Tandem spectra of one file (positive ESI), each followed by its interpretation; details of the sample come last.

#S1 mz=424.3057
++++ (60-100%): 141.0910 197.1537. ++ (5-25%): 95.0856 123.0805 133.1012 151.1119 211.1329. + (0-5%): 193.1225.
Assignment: Ion formula C24H42NO5+; adduct and structure open. Elutes at 10.6 min.
Fragment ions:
95.0856: C7H11+
123.0805: C8H11O+
133.1012: C10H13+
141.0910: C8H13O2+
151.1119: C10H15O+
197.1537: C12H21O2+
211.1329: C12H19O3+

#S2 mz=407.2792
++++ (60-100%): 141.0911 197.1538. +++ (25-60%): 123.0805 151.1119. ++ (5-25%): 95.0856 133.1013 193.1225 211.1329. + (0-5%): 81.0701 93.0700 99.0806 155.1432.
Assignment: Ion formula C24H39O5+; adduct and structure open. Elutes at 10.6 min.
Fragment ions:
95.0856: C7H11+
123.0805: C8H11O+
133.1013: C10H13+
141.0911: C8H13O2+
151.1119: C10H15O+
193.1225: C12H17O2+
197.1538: C12H21O2+
211.1329: C12H19O3+ (C12H20O2 lost)

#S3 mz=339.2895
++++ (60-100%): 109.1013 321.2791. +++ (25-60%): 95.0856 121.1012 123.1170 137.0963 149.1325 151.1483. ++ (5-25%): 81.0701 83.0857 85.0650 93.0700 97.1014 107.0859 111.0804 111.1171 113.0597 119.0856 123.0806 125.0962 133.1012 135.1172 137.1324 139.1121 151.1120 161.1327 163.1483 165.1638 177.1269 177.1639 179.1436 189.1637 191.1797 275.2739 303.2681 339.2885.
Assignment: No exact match. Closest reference: FA 18:2 ([M+H]+ 281.2475), shifted by +58.0419 (+C3H6O). Formula C21H38O3, [M+H]+. The formula is firmer than the structure. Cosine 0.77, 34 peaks. Elutes at 10.7 min.
Fragment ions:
81.0701: C6H9+
83.0857: C6H11+
93.0700: C7H9+
95.0856: C7H11+
97.1014: C7H13+
107.0859: C8H11+
109.1013: C8H13+
111.0804: C7H11O+
111.1171: C8H15+
119.0856: C9H11+
121.1012: C9H13+
123.0806: C8H11O+
123.1170: C9H15+
125.0962: C8H13O+
133.1012: C10H13+
135.1172: C10H15+
137.0963: C9H13O+
137.1324: C10H17+
139.1121: C9H15O+
149.1325: C11H17+ (C10H22O3 lost)
151.1120: C10H15O+ (C11H24O2 lost)
151.1483: C11H19+ (C10H20O3 lost)
161.1327: C12H17+ (C9H22O3 lost)
163.1483: C12H19+ (C9H20O3 lost)
165.1638: C12H21+ (C9H18O3 lost)
177.1269: C12H17O+ (C9H22O2 lost)
179.1436: C12H19O+ (C9H20O2 lost)
303.2681: C21H35O+ (2 H2O lost)
321.2791: C21H37O2+ (H2O lost)
339.2885: precursor

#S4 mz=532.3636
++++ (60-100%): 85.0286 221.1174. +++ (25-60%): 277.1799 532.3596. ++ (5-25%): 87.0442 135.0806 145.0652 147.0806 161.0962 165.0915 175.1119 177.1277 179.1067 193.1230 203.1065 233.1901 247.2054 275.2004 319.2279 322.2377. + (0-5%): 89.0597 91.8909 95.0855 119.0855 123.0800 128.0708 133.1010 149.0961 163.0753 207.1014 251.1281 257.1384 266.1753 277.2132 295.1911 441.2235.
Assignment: Ion formula probably C31H50NO6+. Elutes at 10.7 min.
Fragment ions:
85.0286: C4H5O2+
87.0442: C4H7O2+
95.0855: C7H11+
119.0855: C9H11+
128.0708: C6H10NO2+
133.1010: C10H13+
135.0806: C9H11O+
145.0652: C10H9O+
147.0806: C10H11O+
161.0962: C11H13O+
165.0915: C10H13O2+
175.1119: C12H15O+
177.1277: C12H17O+
179.1067: C11H15O2+
193.1230: C12H17O2+
203.1065: C13H15O2+
221.1174: C13H17O3+
233.1901: C16H25O+
247.2054: C17H27O+
266.1753: C15H24NO3+
275.2004: C18H27O2+
277.1799: C17H25O3+
319.2279: C20H31O3+
322.2377: C19H32NO3+
532.3596: precursor

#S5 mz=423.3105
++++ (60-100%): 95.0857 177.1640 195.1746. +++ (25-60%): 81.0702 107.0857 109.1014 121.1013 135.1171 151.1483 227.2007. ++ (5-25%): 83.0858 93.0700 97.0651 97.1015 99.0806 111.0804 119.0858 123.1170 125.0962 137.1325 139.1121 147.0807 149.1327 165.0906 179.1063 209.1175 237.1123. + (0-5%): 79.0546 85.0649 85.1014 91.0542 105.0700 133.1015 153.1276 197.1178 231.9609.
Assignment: Ion formula C25H43O5+; adduct and structure open. Elutes at 10.6 min.
Fragment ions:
79.0546: C6H7+
81.0702: C6H9+
83.0858: C6H11+
85.0649: C5H9O+
93.0700: C7H9+
95.0857: C7H11+
97.0651: C6H9O+
97.1015: C7H13+
99.0806: C6H11O+
105.0700: C8H9+
107.0857: C8H11+
109.1014: C8H13+
111.0804: C7H11O+
119.0858: C9H11+
121.1013: C9H13+
123.1170: C9H15+
125.0962: C8H13O+
135.1171: C10H15+
137.1325: C10H17+
139.1121: C9H15O+
147.0807: C10H11O+
149.1327: C11H17+
151.1483: C11H19+
153.1276: C10H17O+
165.0906: C10H13O2+
177.1640: C13H21+
179.1063: C11H15O2+
195.1746: C13H23O+
209.1175: C12H17O3+
227.2007: C14H27O2+ (C11H16O3 lost)
237.1123: C13H17O4+ (C12H26O lost)

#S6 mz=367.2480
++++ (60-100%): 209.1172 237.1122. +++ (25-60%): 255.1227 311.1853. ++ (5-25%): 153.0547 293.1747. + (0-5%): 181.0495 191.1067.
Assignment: Ion formula probably C21H35O5+. Elutes at 10.6 min.
Fragment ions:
153.0547: C8H9O3+
181.0495: C9H9O4+ (C12H26O lost)
209.1172: C12H17O3+ (C9H18O2 lost)
237.1122: C13H17O4+ (C8H18O lost)
255.1227: C13H19O5+ (C8H16 lost)
293.1747: C17H25O4+ (C4H10O lost)
311.1853: C17H27O5+ (C4H8 lost)

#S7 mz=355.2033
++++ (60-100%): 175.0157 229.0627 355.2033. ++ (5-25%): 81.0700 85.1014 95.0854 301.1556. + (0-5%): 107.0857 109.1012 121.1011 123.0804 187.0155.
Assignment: C19H32O4P+; most likely C19H31O4P as [M+H]+. No structure assigned. Class: Organic phosphoric acids and derivatives. Elutes at 10.7 min.
Fragment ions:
81.0700: C6H9+
85.1014: C6H13+
95.0854: C7H11+
109.1012: C8H13+
175.0157: C6H8O4P+ (C13H24 lost)
187.0155: C7H8O4P+ (C12H24 lost)
229.0627: C10H14O4P+ (C9H18 lost)
301.1556: C15H26O4P+ (C4H6 lost)
355.2033: precursor

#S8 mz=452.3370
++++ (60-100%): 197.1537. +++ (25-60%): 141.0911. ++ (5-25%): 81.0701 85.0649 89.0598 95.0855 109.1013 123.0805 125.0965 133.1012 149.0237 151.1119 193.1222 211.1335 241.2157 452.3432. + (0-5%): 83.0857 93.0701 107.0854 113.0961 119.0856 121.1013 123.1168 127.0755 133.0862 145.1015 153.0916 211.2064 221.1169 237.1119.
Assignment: Ion formula probably C26H46NO5+. Elutes at 10.6 min.
Fragment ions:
81.0701: C6H9+
83.0857: C6H11+
85.0649: C5H9O+
93.0701: C7H9+
95.0855: C7H11+
107.0854: C8H11+
109.1013: C8H13+
123.0805: C8H11O+
123.1168: C9H15+
125.0965: C8H13O+
133.1012: C10H13+
141.0911: C8H13O2+
149.0237: C8H5O3+
151.1119: C10H15O+
193.1222: C12H17O2+
197.1537: C12H21O2+
211.1335: C12H19O3+
221.1169: C13H17O3+
237.1119: C13H17O4+
241.2157: C15H29O2+

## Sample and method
Source given for the study: Ocean Environmental Samples
Instrument: Q Exactive
Sample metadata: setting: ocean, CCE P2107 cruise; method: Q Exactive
Data set: 220420 CCEP2107JA EnvMetabOrbi
